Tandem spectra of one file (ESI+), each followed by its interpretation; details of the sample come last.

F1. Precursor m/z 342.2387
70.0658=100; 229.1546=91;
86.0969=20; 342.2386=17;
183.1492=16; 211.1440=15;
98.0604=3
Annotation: [M+H]+ of diprotin A (C17H31N3O4); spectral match. CCC(C)C(N)C(=O)N1CCCC1C(=O)NC(C(=O)O)C(C)CC Stereochemistry is not determined. (Organic acids and derivatives > Carboxylic acids and derivatives). It comes off at 483 s.
Peak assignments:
- 70.0658: C4H8N+
- 86.0969: C5H12N+
- 98.0604: C5H8NO+
- 183.1492: C10H19N2O+
- 211.1440: C11H19N2O2+
- 229.1546: C11H21N2O3+
- 342.2386: precursor

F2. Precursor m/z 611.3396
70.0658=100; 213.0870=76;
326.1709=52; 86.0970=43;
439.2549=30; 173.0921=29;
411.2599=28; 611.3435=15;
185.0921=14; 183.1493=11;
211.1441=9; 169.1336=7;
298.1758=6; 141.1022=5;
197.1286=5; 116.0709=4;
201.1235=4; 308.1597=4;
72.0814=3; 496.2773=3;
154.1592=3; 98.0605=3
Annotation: Likely formula C28H46N6O9 ([M+H]+, ion C28H47N6O9+). Class: Polypeptides. Estimated probability 0.99. It comes off at 485 s.
Peak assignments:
- 70.0658: C4H8N+
- 86.0970: C5H12N+
- 116.0709: C5H10NO2+
- 141.1022: C7H13N2O+
- 169.1336: C9H17N2O+
- 173.0921: C7H13N2O3+
- 183.1493: C10H19N2O+
- 185.0921: C8H13N2O3+
- 197.1286: C10H17N2O2+
- 211.1441: C11H19N2O2+
- 213.0870: C9H13N2O4+
- 298.1758: C14H24N3O4+
- 326.1709: C15H24N3O5+
- 439.2549: C21H35N4O6+
- 611.3435: precursor

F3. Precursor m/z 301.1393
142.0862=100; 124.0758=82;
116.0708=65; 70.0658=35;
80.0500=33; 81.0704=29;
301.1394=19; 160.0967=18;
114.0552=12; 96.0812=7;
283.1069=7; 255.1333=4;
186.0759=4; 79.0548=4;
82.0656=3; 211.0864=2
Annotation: Likely formula C13H20N2O6 ([M+H]+, ion C13H21N2O6+). Estimated probability 0.91. It comes off at 486 s.
Peak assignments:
- 70.0658: C4H8N+
- 80.0500: C5H6N+
- 81.0704: C6H9+
- 96.0812: C6H10N+
- 114.0552: C5H8NO2+
- 116.0708: C5H10NO2+
- 124.0758: C7H10NO+
- 142.0862: C7H12NO2+
- 160.0967: C7H14NO3+
- 255.1333: C12H19N2O4+
- 301.1394: precursor

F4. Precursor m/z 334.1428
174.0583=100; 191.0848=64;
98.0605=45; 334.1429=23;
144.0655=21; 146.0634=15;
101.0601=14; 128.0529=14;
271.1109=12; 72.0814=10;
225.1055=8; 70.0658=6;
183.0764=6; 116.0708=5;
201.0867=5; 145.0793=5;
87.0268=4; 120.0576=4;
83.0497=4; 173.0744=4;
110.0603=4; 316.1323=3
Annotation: Likely formula C13H23N3O5S ([M+H]+, ion C13H24N3O5S+). Class: Carboxylic acids and derivatives. Estimated probability 0.93. It comes off at 489 s.
Peak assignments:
- 70.0658: C4H8N+
- 72.0814: C4H10N+
- 87.0268: C4H7S+
- 98.0605: C5H8NO+
- 101.0601: C5H9O2+
- 116.0708: C5H10NO2+
- 128.0529: C6H10NS+
- 144.0655: C6H10NO3+
- 145.0793: C6H13N2S+
- 146.0634: C6H12NOS+
- 174.0583: C7H12NO2S+
- 183.0764: C8H11N2O3+
- 191.0848: C7H15N2O2S+
- 201.0867: C8H13N2O4+
- 225.1055: C11H17N2OS+
- 271.1109: C12H19N2O3S+
- 334.1429: precursor
Chance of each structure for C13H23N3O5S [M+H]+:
- CC1(C)SC(CNC(=O)CCCC(N)C(=O)O)NC1C(=O)O (in silico), p=18%
- something else, p=82%

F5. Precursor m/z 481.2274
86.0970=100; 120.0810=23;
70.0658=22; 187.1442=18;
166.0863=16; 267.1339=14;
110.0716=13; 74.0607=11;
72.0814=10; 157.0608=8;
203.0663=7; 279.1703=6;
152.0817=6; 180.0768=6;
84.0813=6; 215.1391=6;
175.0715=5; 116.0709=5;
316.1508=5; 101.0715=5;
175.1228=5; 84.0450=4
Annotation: Likely formula C22H32N4O8 ([M+H]+, ion C22H33N4O8+). Class: Polypeptides. Estimated probability 0.94. It comes off at 491 s.
Peak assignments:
- 70.0658: C4H8N+
- 72.0814: C4H10N+
- 74.0607: C3H8NO+
- 84.0450: C4H6NO+
- 84.0813: C5H10N+
- 86.0970: C5H12N+
- 101.0715: C4H9N2O+
- 110.0716: C5H8N3+
- 116.0709: C5H10NO2+
- 120.0810: C8H10N+
- 152.0817: C7H10N3O+
- 157.0608: C6H9N2O3+
- 166.0863: C9H12NO2+
- 175.0715: C6H11N2O4+
- 175.1228: C11H15N2+
- 180.0768: C8H10N3O2+
- 187.1442: C9H19N2O2+
- 203.0663: C7H11N2O5+
- 215.1391: C10H19N2O3+
- 267.1339: C13H19N2O4+
- 279.1703: C15H23N2O3+
- 316.1508: C13H22N3O6+

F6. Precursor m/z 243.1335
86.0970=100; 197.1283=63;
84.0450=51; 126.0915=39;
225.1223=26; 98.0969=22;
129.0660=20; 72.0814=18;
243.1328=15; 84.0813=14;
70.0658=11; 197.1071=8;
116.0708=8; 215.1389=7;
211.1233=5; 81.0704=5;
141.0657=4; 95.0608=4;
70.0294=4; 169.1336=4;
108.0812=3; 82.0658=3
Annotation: Composition C11H19N2O4+; not identified further. Estimated probability 0.99. It comes off at 492 s.
Peak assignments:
- 70.0658: C4H8N+
- 72.0814: C4H10N+
- 81.0704: C6H9+
- 84.0450: C4H6NO+
- 84.0813: C5H10N+
- 86.0970: C5H12N+
- 95.0608: C5H7N2+
- 98.0969: C6H12N+
- 116.0708: C5H10NO2+
- 126.0915: C7H12NO+
- 129.0660: C5H9N2O2+
- 141.0657: C6H9N2O2+
- 197.1283: C10H17N2O2+
- 215.1389: C10H19N2O3+
- 243.1328: precursor

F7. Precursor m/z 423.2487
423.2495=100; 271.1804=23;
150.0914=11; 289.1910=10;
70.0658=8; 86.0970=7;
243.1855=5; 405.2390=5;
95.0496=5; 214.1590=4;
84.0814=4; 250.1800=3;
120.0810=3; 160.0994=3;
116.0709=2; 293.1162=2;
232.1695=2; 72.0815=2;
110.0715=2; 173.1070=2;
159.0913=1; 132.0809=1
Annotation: Ion C22H35N2O6+; neutral C22H34N2O6, RDBE 7; structure open. It comes off at 495 s.
Peak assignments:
- 70.0658: C4H8N+
- 72.0815: C4H10N+
- 84.0814: C5H10N+
- 86.0970: C5H12N+
- 95.0496: C6H7O+
- 116.0709: C5H10NO2+
- 120.0810: C8H10N+
- 132.0809: C9H10N+
- 150.0914: C9H12NO+
- 159.0913: C10H11N2+
- 160.0994: C10H12N2+•
- 173.1070: C11H13N2+
- 214.1590: C15H20N+
- 232.1695: C15H22NO+
- 243.1855: C16H23N2+
- 250.1800: C15H24NO2+
- 271.1804: C17H23N2O+
- 289.1910: C17H25N2O2+
- 405.2390: C22H33N2O5+
- 423.2495: precursor

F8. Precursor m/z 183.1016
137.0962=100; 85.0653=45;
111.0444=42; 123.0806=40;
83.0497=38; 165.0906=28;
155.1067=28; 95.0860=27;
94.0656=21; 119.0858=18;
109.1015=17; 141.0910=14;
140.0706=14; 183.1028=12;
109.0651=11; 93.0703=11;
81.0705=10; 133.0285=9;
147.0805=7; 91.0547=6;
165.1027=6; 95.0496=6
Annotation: Composition C10H15O3+; not identified further. Estimated probability 1.00. It comes off at 497 s.
Peak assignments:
- 81.0705: C6H9+
- 83.0497: C5H7O+
- 85.0653: C5H9O+
- 91.0547: C7H7+
- 93.0703: C7H9+
- 95.0496: C6H7O+
- 95.0860: C7H11+
- 109.0651: C7H9O+
- 109.1015: C8H13+
- 111.0444: C6H7O2+
- 119.0858: C9H11+
- 123.0806: C8H11O+
- 137.0962: C9H13O+
- 141.0910: C8H13O2+
- 147.0805: C10H11O+
- 155.1067: C9H15O2+
- 165.0906: C10H13O2+
- 183.1028: precursor

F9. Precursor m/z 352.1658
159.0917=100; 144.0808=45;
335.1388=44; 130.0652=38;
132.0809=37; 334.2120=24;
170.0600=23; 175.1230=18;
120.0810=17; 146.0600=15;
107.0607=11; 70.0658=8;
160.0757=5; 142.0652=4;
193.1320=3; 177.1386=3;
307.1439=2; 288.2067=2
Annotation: [M+H]+ of Trp-Phe (C20H21N3O3); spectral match. NC(Cc1c[nH]c2ccccc12)C(=O)NC(Cc1ccccc1)C(=O)O Isomers are not excluded. It comes off at 501 s.
Peak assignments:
- 120.0810: C8H10N+ phenylalanine immonium
- 130.0652: C9H8N+ indolylmethyl (quinolinium)
- 132.0809: C9H10N+ (piece *Cc1c[nH]c2ccccc12)
- 142.0652: C10H8N+
- 144.0808: C10H10N+
- 146.0600: C9H8NO+
- 159.0917: C10H11N2+ tryptophan immonium
- 160.0757: C10H10NO+
- 170.0600: C11H8NO+
- 307.1439: C19H19N2O2+
- 335.1388: C20H19N2O3+

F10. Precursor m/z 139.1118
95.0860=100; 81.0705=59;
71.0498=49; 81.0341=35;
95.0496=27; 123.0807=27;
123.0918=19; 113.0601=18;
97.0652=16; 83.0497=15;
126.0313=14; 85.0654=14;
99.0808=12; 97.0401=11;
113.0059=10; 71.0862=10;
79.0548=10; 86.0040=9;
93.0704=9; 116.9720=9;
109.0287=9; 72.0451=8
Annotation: Composition C9H15O+; not identified further. Estimated probability 0.99. It comes off at 503 s.
Peak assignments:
- 71.0498: C4H7O+
- 71.0862: C5H11+
- 79.0548: C6H7+
- 81.0341: C5H5O+
- 81.0705: C6H9+
- 83.0497: C5H7O+
- 85.0654: C5H9O+
- 93.0704: C7H9+
- 95.0496: C6H7O+
- 95.0860: C7H11+
- 97.0652: C6H9O+
- 99.0808: C6H11O+
- 123.0807: C8H11O+

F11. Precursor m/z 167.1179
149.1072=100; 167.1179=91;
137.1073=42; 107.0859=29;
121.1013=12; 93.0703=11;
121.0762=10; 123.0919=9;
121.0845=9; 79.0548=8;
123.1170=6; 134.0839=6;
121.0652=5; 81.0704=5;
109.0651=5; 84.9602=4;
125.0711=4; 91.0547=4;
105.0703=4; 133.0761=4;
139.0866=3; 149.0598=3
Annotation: Composition C9H15N2O+; not identified further. Estimated probability 0.99. It comes off at 504 s.
Peak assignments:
- 79.0548: C6H7+
- 81.0704: C6H9+
- 93.0703: C7H9+
- 107.0859: C8H11+
- 109.0651: C7H9O+
- 121.0652: C8H9O+
- 121.0762: C7H9N2+
- 123.0919: C7H11N2+
- 125.0711: C6H9N2O+
- 137.1073: C8H13N2+
- 149.1072: C9H13N2+
- 167.1179: precursor

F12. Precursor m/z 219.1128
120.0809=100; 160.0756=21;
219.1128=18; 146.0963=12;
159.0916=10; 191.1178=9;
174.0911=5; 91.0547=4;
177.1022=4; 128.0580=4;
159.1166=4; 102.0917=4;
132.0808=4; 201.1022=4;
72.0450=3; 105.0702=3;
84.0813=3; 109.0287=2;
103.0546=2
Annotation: Likely formula C12H14N2O2 ([M+H]+, ion C12H15N2O2+). Class: Carboxylic acids and derivatives. Estimated probability 0.92. It comes off at 505 s.
Peak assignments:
- 91.0547: C7H7+
- 120.0809: C8H10N+
- 146.0963: C10H12N+
- 159.0916: C10H11N2+
- 160.0756: C10H10NO+
- 174.0911: C11H12NO+
- 177.1022: C10H13N2O+
- 191.1178: C11H15N2O+
- 219.1128: precursor
Chance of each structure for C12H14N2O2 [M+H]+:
- Cyclo(L-Phe-Ala), CC1NC(=O)C(Cc2ccccc2)NC1=O, p=45%
- something else, p=55%

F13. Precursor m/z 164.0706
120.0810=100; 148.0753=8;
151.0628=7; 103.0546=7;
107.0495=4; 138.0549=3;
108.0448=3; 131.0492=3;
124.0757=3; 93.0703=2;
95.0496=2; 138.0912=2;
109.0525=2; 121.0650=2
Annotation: Composition C9H10NO2+; not identified further. Estimated probability 0.99. It comes off at 506 s.
Peak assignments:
- 103.0546: C8H7+
- 120.0810: C8H10N+

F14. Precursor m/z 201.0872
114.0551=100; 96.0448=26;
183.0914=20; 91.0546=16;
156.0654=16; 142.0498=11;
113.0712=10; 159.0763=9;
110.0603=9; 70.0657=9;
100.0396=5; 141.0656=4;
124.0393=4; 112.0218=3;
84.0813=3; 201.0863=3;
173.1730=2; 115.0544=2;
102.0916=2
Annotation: Composition C8H13N2O4+; not identified further. Estimated probability 0.99. It comes off at 510 s.
Peak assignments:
- 70.0657: C4H8N+
- 91.0546: C7H7+
- 96.0448: C5H6NO+
- 100.0396: C4H6NO2+
- 110.0603: C6H8NO+
- 113.0712: C5H9N2O+
- 114.0551: C5H8NO2+
- 124.0393: C6H6NO2+
- 141.0656: C6H9N2O2+
- 142.0498: C6H8NO3+
- 156.0654: C7H10NO3+
- 159.0763: C6H11N2O3+
- 201.0863: precursor

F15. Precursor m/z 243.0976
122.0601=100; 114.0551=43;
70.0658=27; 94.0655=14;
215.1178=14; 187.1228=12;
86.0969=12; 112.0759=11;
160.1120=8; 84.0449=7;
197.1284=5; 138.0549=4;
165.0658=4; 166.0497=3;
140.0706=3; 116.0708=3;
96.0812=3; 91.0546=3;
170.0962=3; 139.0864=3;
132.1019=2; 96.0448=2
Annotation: Composition C10H15N2O5+; not identified further. Estimated probability 0.99. It comes off at 511 s.
Peak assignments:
- 70.0658: C4H8N+
- 84.0449: C4H6NO+
- 86.0969: C5H12N+
- 94.0655: C6H8N+
- 112.0759: C6H10NO+
- 114.0551: C5H8NO2+
- 122.0601: C7H8NO+
- 138.0549: C7H8NO2+
- 165.0658: C8H9N2O2+

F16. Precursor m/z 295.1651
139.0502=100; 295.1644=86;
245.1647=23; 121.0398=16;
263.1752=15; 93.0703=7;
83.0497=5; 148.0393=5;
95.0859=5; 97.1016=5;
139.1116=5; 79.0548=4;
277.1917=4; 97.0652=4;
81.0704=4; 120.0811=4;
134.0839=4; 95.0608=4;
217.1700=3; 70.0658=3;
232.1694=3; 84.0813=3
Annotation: Level 4: C15H22N2O4 | [M+H]+. It comes off at 512 s.
Peak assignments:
- 79.0548: C6H7+
- 83.0497: C5H7O+
- 93.0703: C7H9+
- 95.0859: C7H11+
- 97.1016: C7H13+
- 121.0398: C6H5N2O+
- 139.0502: C6H7N2O2+
- 139.1116: C9H15O+
- 148.0393: C8H6NO2+
- 295.1644: precursor

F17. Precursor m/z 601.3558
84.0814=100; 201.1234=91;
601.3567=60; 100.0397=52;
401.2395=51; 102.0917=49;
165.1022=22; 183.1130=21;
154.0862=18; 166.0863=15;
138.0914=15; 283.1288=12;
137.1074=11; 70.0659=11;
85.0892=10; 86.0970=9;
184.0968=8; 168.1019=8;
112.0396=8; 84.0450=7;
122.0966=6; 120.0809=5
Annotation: Putatively deferrioxamine E (C27H48N6O9, [M+H]+): O=C1CCC(=O)N(O)CCCCCNC(=O)CCC(=O)N(O)CCCCCNC(=O)CCC(=O)N(O)CCCCCN1 Stereochemistry is not determined. Compound class: Macrolactams. It comes off at 512 s.
Peak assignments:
- 70.0659: C4H8N+
- 84.0450: C4H6NO+
- 84.0814: C5H10N+
- 86.0970: C5H12N+
- 100.0397: C4H6NO2+
- 102.0917: C5H12NO+
- 112.0396: C5H6NO2+
- 120.0809: C8H10N+
- 122.0966: C8H12N+
- 137.1074: C8H13N2+
- 138.0914: C8H12NO+
- 154.0862: C8H12NO2+
- 165.1022: C9H13N2O+
- 166.0863: C9H12NO2+
- 168.1019: C9H14NO2+
- 183.1130: C9H15N2O2+
- 184.0968: C9H14NO3+
- 201.1234: C9H17N2O3+
- 283.1288: C13H19N2O5+
- 401.2395: C18H33N4O6+
- 601.3567: precursor

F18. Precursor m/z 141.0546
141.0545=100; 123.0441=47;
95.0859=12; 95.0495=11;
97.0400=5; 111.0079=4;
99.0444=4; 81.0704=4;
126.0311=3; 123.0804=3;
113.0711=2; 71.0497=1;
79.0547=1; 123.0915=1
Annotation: Likely formula C7H8O3 ([M+H]+, ion C7H9O3+). Estimated probability 0.96. It comes off at 516 s.
Peak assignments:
- 95.0495: C6H7O+
- 99.0444: C5H7O2+
- 111.0079: C5H3O3+
- 123.0441: C7H7O2+
- 141.0545: precursor

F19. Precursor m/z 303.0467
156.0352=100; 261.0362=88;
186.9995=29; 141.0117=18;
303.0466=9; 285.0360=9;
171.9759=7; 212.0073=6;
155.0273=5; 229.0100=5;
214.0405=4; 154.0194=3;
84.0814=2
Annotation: Likely formula C11H14N2O4S2 ([M+H]+, ion C11H15N2O4S2+). Estimated probability 0.98. It comes off at 517 s.
Peak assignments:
- 141.0117: C5H5N2OS+
- 155.0273: C6H7N2OS+
- 156.0352: C6H8N2OS+•
- 186.9995: C6H7N2OS2+
- 229.0100: C8H9N2O2S2+
- 261.0362: C9H13N2O3S2+
- 285.0360: C11H13N2O3S2+
- 303.0466: precursor

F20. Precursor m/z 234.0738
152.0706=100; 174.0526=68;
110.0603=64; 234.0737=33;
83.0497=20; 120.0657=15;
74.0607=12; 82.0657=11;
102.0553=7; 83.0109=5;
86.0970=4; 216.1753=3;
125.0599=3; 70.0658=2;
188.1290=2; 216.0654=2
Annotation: Likely formula C10H13NO4 ([M+Na]+, ion C10H13NNaO4+). Estimated probability 0.98. It comes off at 518 s.
Peak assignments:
- 74.0607: C3H8NO+
- 82.0657: C5H8N+
- 83.0109: C2H4NaO2+
- 83.0497: C5H7O+
- 102.0553: C4H8NO2+
- 110.0603: C6H8NO+
- 120.0657: C4H10NO3+
- 152.0706: C8H10NO2+
- 174.0526: C8H9NNaO2+
- 234.0737: precursor

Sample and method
Organism: Streptomyces clavuligerus
Strain: ATCC 27064
Genotype: wild type
Study: Streptomyces clavuligerus Lab
